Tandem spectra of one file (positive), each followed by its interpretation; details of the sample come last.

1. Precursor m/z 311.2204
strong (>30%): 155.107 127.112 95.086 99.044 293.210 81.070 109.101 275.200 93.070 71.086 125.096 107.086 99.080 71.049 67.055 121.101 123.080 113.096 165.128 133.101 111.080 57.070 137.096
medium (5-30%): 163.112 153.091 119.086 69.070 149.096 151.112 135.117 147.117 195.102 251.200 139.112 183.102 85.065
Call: Ion formula C18H31O4+; adduct and structure open. Observed at 3.6 min.
Assigned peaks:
57.070 C4H9+
67.055 C5H7+
69.070 C5H9+
71.049 C4H7O+
71.086 C5H11+
81.070 C6H9+
85.065 C5H9O+
93.070 C7H9+
95.086 C7H11+
99.044 C5H7O2+
99.080 C6H11O+
107.086 C8H11+
109.101 C8H13+
111.080 C7H11O+
113.096 C7H13O+
119.086 C9H11+
121.101 C9H13+
123.080 C8H11O+
125.096 C8H13O+
127.112 C8H15O+
133.101 C10H13+
135.117 C10H15+
137.096 C9H13O+
139.112 C9H15O+
147.117 C11H15+
149.096 C10H13O+
151.112 C10H15O+
153.091 C9H13O2+
155.107 C9H15O2+
163.112 C11H15O+
165.128 C11H17O+
183.102 C10H15O3+
195.102 C11H15O3+
251.200 C16H27O2+
275.200 C18H27O2+
293.210 C18H29O3+

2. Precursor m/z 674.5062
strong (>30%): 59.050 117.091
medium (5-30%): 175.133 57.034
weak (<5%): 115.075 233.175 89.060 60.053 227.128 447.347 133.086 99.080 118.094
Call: [M+NH4]+ of C33H68O12: PPG (11), CC(O)COC(C)COC(C)COC(C)COC(C)COC(C)COC(C)COC(C)COC(C)COC(C)COC(C)CO. Likely class: Organooxygen compounds. Observed at 3.7 min.
Candidates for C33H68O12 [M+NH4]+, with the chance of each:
0.94 PPG (11), CC(O)COC(C)COC(C)COC(C)COC(C)COC(C)COC(C)COC(C)COC(C)COC(C)COC(C)CO
0.06 none of these
Assigned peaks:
57.034 C3H5O+
59.050 C3H7O+
115.075 C6H11O2+
117.091 C6H13O2+
175.133 C9H19O3+
233.175 C12H25O4+

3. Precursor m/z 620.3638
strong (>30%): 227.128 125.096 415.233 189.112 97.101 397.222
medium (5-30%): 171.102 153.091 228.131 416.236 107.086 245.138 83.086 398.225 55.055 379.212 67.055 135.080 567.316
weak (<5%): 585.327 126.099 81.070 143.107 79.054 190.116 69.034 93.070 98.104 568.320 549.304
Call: Ion formula probably C30H54NO12+. Observed at 3.7 min.
Assigned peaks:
55.055 C4H7+
67.055 C5H7+
83.086 C6H11+
97.101 C7H13+
107.086 C8H11+
125.096 C8H13O+
135.080 C9H11O+
153.091 C9H13O2+
171.102 C9H15O3+
189.112 C9H17O4+
227.128 C12H19O4+
245.138 C12H21O5+
397.222 C21H33O7+
415.233 C21H35O8+
567.316 C30H47O10+
585.327 C30H49O11+

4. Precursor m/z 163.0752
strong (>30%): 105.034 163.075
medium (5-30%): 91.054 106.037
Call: Ion formula C10H11O2+; adduct and structure open. Observed at 3.6 min.
Candidates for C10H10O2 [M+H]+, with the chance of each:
0.48 Benzoylacetone, CC(=O)CC(=O)c1ccccc1
0.10 Allyl benzoate, C=CCOC(=O)c1ccccc1
0.42 none of these
Assigned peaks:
91.054 C7H7+
105.034 C7H5O+
163.075 C10H11O2+ (precursor)

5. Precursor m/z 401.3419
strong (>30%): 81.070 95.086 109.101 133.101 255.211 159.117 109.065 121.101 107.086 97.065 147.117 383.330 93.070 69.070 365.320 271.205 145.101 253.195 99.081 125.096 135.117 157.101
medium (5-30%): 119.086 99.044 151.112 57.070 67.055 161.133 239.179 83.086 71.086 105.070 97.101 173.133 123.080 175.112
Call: Ion formula C27H45O2+; adduct and structure open. Likely class: Steroids and steroid derivatives. Observed at 3.7 min.
Assigned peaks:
57.070 C4H9+
67.055 C5H7+
69.070 C5H9+
71.086 C5H11+
81.070 C6H9+
83.086 C6H11+
93.070 C7H9+
95.086 C7H11+
97.065 C6H9O+
97.101 C7H13+
99.044 C5H7O2+
99.081 C6H11O+
105.070 C8H9+
107.086 C8H11+
109.065 C7H9O+
109.101 C8H13+
119.086 C9H11+
121.101 C9H13+
123.080 C8H11O+
125.096 C8H13O+
133.101 C10H13+
135.117 C10H15+
145.101 C11H13+
147.117 C11H15+
151.112 C10H15O+
157.101 C12H13+
159.117 C12H15+
161.133 C12H17+
173.133 C13H17+
175.112 C12H15O+
255.211 C19H27+
271.205 C19H27O+
365.320 C27H41+
383.330 C27H43O+

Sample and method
Organism: Homo sapiens
MS platform: Q Exactive
Run details: extract: ethanol-water (9:1); material: feces; time: day 5; method: C18 reverse phase, positive ESI, Q Exactive
Tags: SEED, untargeted metabolomics, fecal
Accession: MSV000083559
